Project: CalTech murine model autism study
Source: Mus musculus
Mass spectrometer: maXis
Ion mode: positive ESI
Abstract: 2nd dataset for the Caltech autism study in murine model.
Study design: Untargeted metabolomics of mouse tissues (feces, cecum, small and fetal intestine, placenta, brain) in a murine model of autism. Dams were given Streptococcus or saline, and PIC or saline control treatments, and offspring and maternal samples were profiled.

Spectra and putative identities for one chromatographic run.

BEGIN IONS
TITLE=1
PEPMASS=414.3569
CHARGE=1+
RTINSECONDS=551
85.027 227 C4H5O2+
117.068 10 C9H9+
123.113 12
137.134 12
144.099 17
153.026 10
165.160 12
184.071 14
198.962 11
236.253 10
253.248 13
265.057 12
282.909 11
286.129 13
343.747 14
351.148 10
355.284 43 C21H39O4+ (loss of C3H9N)
356.288 25
361.236 14
371.145 12
371.264 73
371.769 17
372.259 17
380.769 21
390.087 14
412.214 15
412.774 15
414.357 999 precursor
END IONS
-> Lipid: CAR 17:0 (C24H47NO4, [M+H]+).

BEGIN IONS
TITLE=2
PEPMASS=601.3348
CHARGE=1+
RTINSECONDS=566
155.009 58 C3H8O5P+
173.024 43
184.072 33
335.076 31
341.304 999 C21H41O3+
342.306 203
343.312 31
565.307 37
583.320 291 C27H52O11P+ (loss of H2O)
584.323 75
601.332 51 precursor
END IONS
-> Lipid LPI 18:0 (C27H53O12P, [M+H]+); chains and positions are not fixed. Confidence 0.92.

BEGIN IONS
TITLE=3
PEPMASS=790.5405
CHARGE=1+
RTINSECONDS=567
124.998 40
184.072 999 C5H15NO4P+
185.072 61
339.288 31
354.284 38
603.529 32
605.559 106 C43H73O+
649.517 308 C43H69O4+
650.522 138
786.598 190
787.521 32
787.624 153
788.610 118
790.542 270 precursor
END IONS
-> Composition C45H77NO8P+; not identified further. Class: Glycerophospholipids. Confidence 0.97.

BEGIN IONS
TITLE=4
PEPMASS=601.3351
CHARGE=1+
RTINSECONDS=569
155.011 50
184.077 43
335.075 30
341.305 999 C21H41O3+
342.305 182
421.271 31
565.301 56
583.332 200
584.323 45
END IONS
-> Lipid LPI 18:0 (C27H53O12P, [M+H]+); chains and positions are not fixed. Confidence 0.93.

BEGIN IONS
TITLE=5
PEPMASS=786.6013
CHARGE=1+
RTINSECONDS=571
184.072 999 C5H15NO4P+
185.075 48
605.548 38
649.519 109 C43H69O4+
650.528 63
784.589 64
786.597 190 precursor
END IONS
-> Lipid: PC 36:2 (C44H84NO8P, [M+H]+).

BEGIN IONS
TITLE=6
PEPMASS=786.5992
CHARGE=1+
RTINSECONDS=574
124.996 30
184.046 44
184.073 999 C5H15NO4P+
185.073 49
649.528 103 C40H74O4P+
650.519 77 C39H73NO4P+
784.579 74
786.599 280 precursor
END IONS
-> Lipid: PC 36:2 (C44H84NO8P, [M+H]+).

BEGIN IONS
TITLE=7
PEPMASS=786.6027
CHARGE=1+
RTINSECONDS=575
124.999 38
184.073 999 C5H15NO4P+
185.077 89
605.554 47
649.517 196
650.519 69
784.581 118
786.606 487
END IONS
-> Fragments are those of a phosphatidylcholine. Mass fits PC 36:2, C44H84NO8P, as [M+H]+.

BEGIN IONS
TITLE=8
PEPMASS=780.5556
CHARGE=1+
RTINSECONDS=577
125.000 36
184.072 999 C5H15NO4P+
185.077 96
778.498 33
778.542 60
780.556 364 precursor
END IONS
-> Level 3: PC 36:5 | C44H78NO8P | [M+H]+.

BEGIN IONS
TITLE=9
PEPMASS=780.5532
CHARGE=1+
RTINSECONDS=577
124.998 49
184.072 999 C5H15NO4P+
185.077 69
777.224 35
777.506 42
780.557 232 precursor
END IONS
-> [M+H]+ of PC 36:5, C44H78NO8P (rule-based lipid annotation).

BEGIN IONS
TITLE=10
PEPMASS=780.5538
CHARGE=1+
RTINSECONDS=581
124.999 61 C2H6O4P+
184.073 999 C5H15NO4P+
185.072 59
778.529 67
780.558 290
END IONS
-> Level 3: PC 36:5 | C44H78NO8P | [M+H]+.

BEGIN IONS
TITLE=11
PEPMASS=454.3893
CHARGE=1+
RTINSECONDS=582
81.068 5
85.028 141 C4H5O2+
144.103 7
195.174 6 C13H23O+
269.173 7 C15H25O4+
343.190 5
395.310 15 C24H43O4+ (loss of C3H9N)
451.755 5
454.389 999 precursor
END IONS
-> Composition C27H52NO4+; not identified further. Confidence 1.00.

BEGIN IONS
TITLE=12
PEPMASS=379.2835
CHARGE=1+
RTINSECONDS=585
91.054 126 C7H7+
105.067 139
119.082 247
121.063 112 C8H9O+
121.099 99
129.069 126 C10H9+
131.088 110
133.102 94
135.117 191 C10H15+
149.128 159
151.151 87
157.097 83
161.091 134
161.132 134 C12H17+
171.117 206 C13H15+
177.161 175 C13H21+
187.146 87 C14H19+
189.130 94
203.179 312 C15H23+
205.196 96
245.222 220
259.239 135 C19H31+
269.224 526 C20H29+
287.237 600 C20H31O+ (loss of C3H8O3)
288.246 123
361.271 182 C23H37O3+ (loss of H2O)
377.262 293
379.285 999 precursor
END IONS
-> Composition C23H39O4+; not identified further. Confidence 1.00.

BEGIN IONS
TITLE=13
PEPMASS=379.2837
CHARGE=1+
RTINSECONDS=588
105.069 80 C8H9+
119.085 79 C9H11+
121.098 66
131.084 107 C10H11+
133.100 115 C10H13+
145.100 127 C11H13+
147.116 110 C11H15+
149.095 64 C10H13O+
157.100 71 C12H13+
159.116 90 C12H15+
161.093 93
161.131 61 C12H17+
171.116 100 C13H15+
175.147 129 C13H19+
177.165 58
185.131 91 C14H17+
189.162 96 C14H21+
199.149 73
203.178 190 C15H23+
213.163 71
245.226 71 C18H29+
259.243 114
269.226 343 C20H29+
270.228 77
287.237 786 C20H31O+ (loss of C3H8O3)
288.237 163
361.271 56 C23H37O3+ (loss of H2O)
379.283 999 precursor
END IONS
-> Composition C23H39O4+; not identified further. Confidence 1.00.

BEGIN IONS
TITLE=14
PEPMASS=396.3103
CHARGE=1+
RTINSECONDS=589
79.054 242 C6H7+
81.069 253 C6H9+
85.065 162 C5H9O+
105.070 238 C8H9+
119.084 236 C9H11+
121.100 227 C9H13+
131.001 639
131.083 180 C10H11+
133.100 233 C10H13+
135.117 202 C10H15+
145.101 179 C11H13+
147.116 233 C11H15+
149.012 281
171.116 188 C13H15+
172.100 315
175.111 159 C12H15O+
181.108 268
189.163 209 C14H21+
203.177 554 C15H23+
209.120 854
269.225 670 C20H29+
287.235 999 C20H31O+
288.242 251
343.195 866
344.201 169
361.208 198
379.284 959 C23H39O4+ (loss of NH3)
380.290 280
END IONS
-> Composition C23H42NO4+; not identified further. Confidence 1.00.

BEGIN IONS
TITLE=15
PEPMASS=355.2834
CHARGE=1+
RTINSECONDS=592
79.067 56
81.068 128 C6H9+
93.068 118
95.084 110 C7H11+
97.100 78 C7H13+
109.102 137 C8H13+
119.083 84 C9H11+
121.101 131 C9H13+
123.116 60 C9H15+
133.099 106 C10H13+
134.101 47
137.130 75
149.126 72
161.129 50
168.025 46
179.180 112
189.163 56 C14H21+
245.223 549 C18H29+
246.230 112
247.235 60
263.235 652 C18H31O+ (loss of C3H8O3)
264.238 68
313.169 47
331.295 119
337.216 53
337.269 343 C21H37O3+ (loss of H2O)
338.283 125
355.281 999 precursor
END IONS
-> C21H38O4, [M+H]+: MG 18:2 or an isomer (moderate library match). Belongs to monoacylglycerol.

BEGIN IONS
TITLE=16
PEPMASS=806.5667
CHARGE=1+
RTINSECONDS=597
184.072 999 C5H15NO4P+
185.074 91
803.538 37
804.505 33
804.553 45
806.567 358 precursor
END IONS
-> Fragments are those of a phosphatidylcholine. Mass fits PC 38:6, C46H80NO8P, as [M+H]+.

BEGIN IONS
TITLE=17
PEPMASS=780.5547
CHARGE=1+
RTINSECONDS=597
124.998 74
184.071 999 C5H15NO4P+
185.074 42
780.551 301 precursor
END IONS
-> Lipid: PC 36:5 (C44H78NO8P, [M+H]+). Only the total of carbons and double bonds is known.

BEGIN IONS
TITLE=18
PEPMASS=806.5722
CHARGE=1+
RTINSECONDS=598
124.998 96 C2H6O4P+
184.072 999 C5H15NO4P+
185.076 119
284.001 33
806.571 302 precursor
END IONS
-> Level 3: PC 38:6 | C46H80NO8P | [M+H]+.

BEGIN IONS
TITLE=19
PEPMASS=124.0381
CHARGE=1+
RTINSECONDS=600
80.050 46 C5H6N+ (loss of CO2)
106.026 14
124.039 999 precursor
END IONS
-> C6H6NO2+; most likely C6H5NO2 as [M+H]+. No structure assigned. Confidence 0.94.
Structure candidates for C6H5NO2 [M+H]+, most likely first: 0.23 nicotinic acid, O=C(O)c1cccnc1 | 0.04 Isonicotinic acid, O=C(O)c1ccncc1 | 0.73 none of these

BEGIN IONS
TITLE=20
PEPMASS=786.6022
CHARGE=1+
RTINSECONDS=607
184.072 999 C5H15NO4P+
185.076 64
649.521 81
783.576 42
784.583 130
786.600 509 precursor
END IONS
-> PC 36:2, C44H84NO8P, [M+H]+; phosphatidylcholine by its class-specific fragments.

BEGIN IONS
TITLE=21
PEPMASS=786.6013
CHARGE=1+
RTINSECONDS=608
184.072 999 C5H15NO4P+
185.075 55
649.521 56
784.589 123
786.601 448 precursor
END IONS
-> phosphatidylcholine; PC 36:2; C44H84NO8P; [M+H]+. Sum composition; the individual chains are not resolved.

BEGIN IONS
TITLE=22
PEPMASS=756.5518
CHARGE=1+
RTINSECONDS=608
184.072 999 C5H15NO4P+
185.076 71
756.550 218 precursor
END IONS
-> Fragments are those of a phosphatidylcholine. Mass fits PC 34:3, C42H78NO8P, as [M+H]+.
